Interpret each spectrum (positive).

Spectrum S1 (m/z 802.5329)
619.4697[100]; 146.9818[55] = C2H5NaO4P+; 620.4730[26]; 597.4877[16]; 743.4619[12] = C41H69NaO8P+ (C3H9N lost); 313.2739[9] = C19H37O3+; 487.2221[6] = C25H37NaO6P+; 598.4921[4]; 744.4661[4]; 802.5364[3] = C44H78NNaO8P+ (precursor); 441.2376[2]
What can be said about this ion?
Ion C44H78NNaO8P+, likely [M+Na]+ of C44H78NO8P; structure open. Likely class: Glycerophospholipids. RT = 17.2 min

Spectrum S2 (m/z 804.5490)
621.4852[100]; 146.9818[49] = C2H5NaO4P+; 745.4780[41] = C41H71NaO8P+ (C3H9N lost); 599.5031[27]; 804.5507[20] = C44H80NNaO8P+ (precursor); 184.0735[6]; 465.2378[3]
Annotation?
Ion C44H80NNaO8P+, likely [M+Na]+ of C44H80NO8P; structure open. Likely class: Glycerophospholipids. RT = 17.6 min

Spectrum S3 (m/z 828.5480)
645.4850[100]; 146.9818[32] = C2H5NaO4P+; 623.5036[19]; 769.4781[15] = C43H71NaO8P+ (C3H9N lost); 646.4909[4]; 513.2380[4]; 828.5526[3] = C46H80NNaO8P+ (precursor); 441.2378[2]
What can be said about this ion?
Ion C46H80NNaO8P+, likely [M+Na]+ of C46H80NO8P; structure open. Likely class: Glycerophospholipids. RT = 18.1 min

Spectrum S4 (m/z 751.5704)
568.5068[100]; 692.4990[30] = C38H72NNaO6P+ (C3H9N lost); 569.5098[22]; 146.9819[15] = C2H5NaO4P+; 693.5037[8]; 184.0736[4]; 528.5144[3]; 546.5250[3]; 751.5738[2] = C41H81N2NaO6P+ (precursor)
What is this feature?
Ion C41H81N2NaO6P+, likely [M+Na]+ of C41H81N2O6P; structure open. Likely class: Sphingolipids. RT = 18.4 min

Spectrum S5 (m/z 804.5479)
621.4852[100]; 146.9817[39] = C2H5NaO4P+; 745.4780[17] = C41H71NaO8P+ (C3H9N lost); 599.5032[16]; 313.2738[8] = C19H37O3+; 489.2375[5] = C25H39NaO6P+; 804.5510[4] = C44H80NNaO8P+ (precursor)
Which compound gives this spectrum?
Ion C44H80NNaO8P+, likely [M+Na]+ of C44H80NO8P; structure open. Likely class: Glycerophospholipids. RT = 18.6 min

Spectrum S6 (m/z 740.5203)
599.5030[100] = C39H67O4+ (C2H8NO4P lost); 313.2737[96] = C19H37O3+; 600.5073[16]; 203.1795[16] = C15H23+; 95.0852[12] = C7H11+; 119.0855[10] = C9H11+; 330.2792[9] = C22H36NO+; 239.2370[9] = C16H31O+; 133.1011[9] = C10H13+; 109.1010[8] = C8H13+; 367.2840[8] = C22H39O4+; 91.0539[7] = C7H7+; 314.2772[6]; 105.0696[6] = C8H9+; 123.1167[5] = C9H15+; 269.2263[5] = C20H29+; 93.0695[4] = C7H9+; 121.1010[4] = C9H13+; 131.0855[4] = C10H11+; 147.1169[4] = C11H15+; 361.2737[4]; 107.0853[3]; 117.0697[3]; 97.1008[3]; 282.2790[3]; 145.1012[3]; 171.1168[3]; 161.1323[3]; 157.1011[3]; 137.1325[3]; 185.1324[2]; 175.1481[2]; 135.1168[2]
Annotation?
Lipid: PE 36:4 (C41H74NO8P, [M+H]+). RT = 19.0 min

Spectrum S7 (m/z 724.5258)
361.2746[100] = C23H37O3+; 364.2617[47]; 266.2849[39] = C18H36N+; 362.2781[29]; 203.1800[25] = C15H23+; 119.0857[21] = C9H11+; 129.0550[18] = C6H9O3+; 133.1015[16] = C10H13+; 91.0541[16] = C7H7+; 95.0854[13] = C7H11+; 105.0699[13] = C8H9+; 121.1014[12] = C9H13+; 93.0698[12] = C7H9+; 365.2654[10]; 107.0856[10] = C8H11+; 269.2269[10] = C20H29+; 131.0859[10] = C10H11+; 147.1173[9] = C11H15+; 157.1015[8] = C12H13+; 171.1172[8] = C13H15+; 267.2882[7]; 117.0701[7] = C9H9+; 145.1015[7] = C11H13+; 109.1013[7] = C8H13+; 135.1172[6] = C10H15+; 161.1328[6] = C12H17+; 185.1329[5] = C14H17+; 97.0647[5] = C6H9O+; 175.1485[5] = C13H19+; 204.1833[4]; 284.2954[4] = C18H38NO+; 159.1172[4] = C12H15+; 129.0701[4]; 143.0859[4]; 189.1643[3]; 201.1644[3]
What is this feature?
Composition C41H75NO7P+; not identified further. Likely class: Glycerophospholipids. RT = 19.9 min

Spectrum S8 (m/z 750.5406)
361.2738[100] = C23H37O3+; 387.2895[91] = C25H39O3+; 390.2767[43] = C20H41NO4P+; 292.3002[25] = C20H38N+; 203.1796[22] = C15H23+; 119.0855[20] = C9H11+; 364.2611[19] = C18H39NO4P+; 362.2775[19]; 133.1012[17] = C10H13+; 388.2929[17]; 91.0540[16] = C7H7+; 95.0853[15] = C7H11+; 121.1011[14] = C9H13+; 129.0547[13] = C6H9O3+; 93.0696[13] = C7H9+; 105.0697[13] = C8H9+; 131.0856[12] = C10H11+; 107.0854[12] = C8H11+; 266.2844[12] = C18H36N+; 147.1169[9] = C11H15+; 269.2263[9] = C20H29+; 145.1012[9] = C11H13+; 117.0698[8] = C9H9+; 109.1011[8] = C8H13+; 135.1169[7] = C10H15+; 157.1012[7] = C12H13+; 391.2803[6]; 171.1169[6] = C13H15+; 161.1326[6] = C12H17+; 159.1169[5] = C12H15+; 185.1328[5] = C14H17+; 175.1481[5] = C13H19+; 97.0646[4] = C6H9O+; 143.0854[4]; 149.1325[4]; 189.1639[4]
Best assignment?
Composition C43H77NO7P+; not identified further. Likely class: Glycerophospholipids. RT = 20.1 min

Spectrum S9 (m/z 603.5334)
603.5346[100] = C39H71O4+ (precursor); 95.0853[65] = C7H11+; 109.1011[43] = C8H13+; 123.1169[29] = C9H15+; 263.2372[18] = C18H31O+; 97.1009[17] = C7H13+; 137.1326[15] = C10H17+; 121.1012[13] = C9H13+; 93.0697[12] = C7H9+; 133.1013[11] = C10H13+; 107.0855[11] = C8H11+; 175.1482[10] = C13H19+; 135.1169[10] = C10H15+; 161.1324[10] = C12H17+; 111.1167[9] = C8H15+; 267.2681[9] = C18H35O+; 149.1325[7] = C11H17+; 147.1169[7] = C11H15+; 163.1482[6] = C12H19+; 119.0854[6] = C9H11+; 245.2264[6] = C18H29+; 151.1481[5] = C11H19+; 91.0540[5] = C7H7+; 105.0698[5] = C8H9+; 153.1275[4] = C10H17O+; 189.1641[3]; 249.2583[3]; 177.1640[2]; 97.0646[2]; 111.0805[2]; 165.1638[2]; 125.1322[2]; 125.0960[2]; 99.0802[2]; 127.1119[2]; 193.1583[1]
Identity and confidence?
Ion C39H71O4+, likely [M+H-H2O]+ of C39H72O5; structure open. Likely class: Glycerolipids. RT = 21.1 min

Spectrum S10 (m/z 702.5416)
339.2892[100] = C21H39O3+; 313.2739[27] = C19H37O3+; 364.2611[15] = C18H39NO4P+; 266.2844[7] = C18H36N+; 311.2582[5] = C19H35O3+; 390.2768[4]; 265.2526[3]; 135.1169[3]; 95.0852[3]; 121.1011[2]; 109.1011[2]; 97.1009[2]
What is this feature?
Ion C39H77NO7P+, likely [M+H]+ of C39H76NO7P; structure open. Likely class: Glycerophospholipids. RT = 21.6 min

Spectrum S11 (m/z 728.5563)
337.2741[100] = C21H37O3+; 338.2775[22]; 392.2928[19]; 294.3157[15] = C20H40N+; 95.0853[7] = C7H11+; 109.1012[5] = C8H13+; 393.2965[4]; 263.2374[4]; 123.1169[3]; 121.1012[3]; 295.3191[3]; 339.2888[3]; 133.1013[2]; 97.1010[2]; 147.1171[2]; 135.1170[2]; 161.1327[2]; 93.0697[2]
What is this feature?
Composition C41H79NO7P+; not identified further. Likely class: Glycerophospholipids. RT = 21.9 min

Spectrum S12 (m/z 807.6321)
624.5688[100]; 625.5723[39]; 748.5619[33] = C42H80NNaO6P+ (C3H9N lost); 146.9818[15] = C2H5NaO4P+; 749.5649[15]; 584.5773[3]; 807.6349[3] = C45H89N2NaO6P+ (precursor); 602.5884[2]
Best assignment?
[M+Na]+ of SM 40:2;O2, C45H89N2O6P. RT = 22.1 min

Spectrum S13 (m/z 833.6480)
650.5848[100]; 651.5890[32]; 774.5775[29] = C44H82NNaO6P+ (C3H9N lost); 146.9819[13] = C2H5NaO4P+; 775.5820[10]; 610.5923[3]; 833.6528[2] = C47H91N2NaO6P+ (precursor)
What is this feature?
Ion C47H91N2NaO6P+, likely [M+Na]+ of C47H91N2O6P; structure open. Likely class: Sphingolipids. RT = 22.2 min

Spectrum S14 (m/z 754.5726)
363.2898[100] = C23H39O3+; 392.2927[19] = C20H43NO4P+; 294.3156[12] = C20H40N+; 95.0853[7] = C7H11+; 109.1011[4] = C8H13+; 121.1012[4]; 93.0697[3]; 107.0855[3]; 364.2916[3]; 135.1170[3]; 163.1483[2]
What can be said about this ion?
Composition C43H81NO7P+; not identified further. Likely class: Glycerophospholipids. RT = 22.3 min

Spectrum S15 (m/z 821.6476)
638.5847[100]; 639.5880[38]; 762.5773[30] = C43H82NNaO6P+ (C3H9N lost); 146.9819[15] = C2H5NaO4P+; 184.0736[14]; 763.5812[13]; 598.5928[3]; 616.6030[2]; 821.6518[2] = C46H91N2NaO6P+ (precursor)
What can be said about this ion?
Ion C46H91N2NaO6P+, likely [M+Na]+ of C46H91N2O6P; structure open. Likely class: Sphingolipids. RT = 22.7 min

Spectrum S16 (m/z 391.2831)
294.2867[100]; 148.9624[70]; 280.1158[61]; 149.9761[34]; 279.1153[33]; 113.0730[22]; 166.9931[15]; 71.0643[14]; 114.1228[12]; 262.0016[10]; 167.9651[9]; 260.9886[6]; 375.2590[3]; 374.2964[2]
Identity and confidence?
Unassigned. RT = 22.8 min

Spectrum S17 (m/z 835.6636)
652.6006[100]; 653.6039[40]; 776.5934[33] = C44H84NNaO6P+ (C3H9N lost); 146.9818[15] = C2H5NaO4P+; 777.5961[15]; 612.6085[3]; 835.6673[3] = C47H93N2NaO6P+ (precursor); 630.6193[2]; 654.6139[2]
Identity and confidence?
[M+Na]+ of SM 42:2;O2, C47H93N2O6P. RT = 23.2 min

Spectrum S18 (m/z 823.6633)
640.6005[100]; 764.5929[38] = C43H84NNaO6P+ (C3H9N lost); 641.6037[28]; 146.9818[14] = C2H5NaO4P+; 765.5961[12]; 600.6080[3]; 823.6676[2] = C46H93N2NaO6P+ (precursor); 618.6185[2]
Annotation?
Ion C46H93N2NaO6P+, likely [M+Na]+ of C46H93N2O6P; structure open. Likely class: Sphingolipids. RT = 23.7 min

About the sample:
Species: Homo sapiens
Study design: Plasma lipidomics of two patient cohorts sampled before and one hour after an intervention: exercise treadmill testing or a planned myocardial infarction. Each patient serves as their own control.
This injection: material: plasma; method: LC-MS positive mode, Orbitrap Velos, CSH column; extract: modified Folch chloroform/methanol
Study: From prevention to disease perturbations: A multi-omic assessment of exercise and myocardial infarctions
Accession: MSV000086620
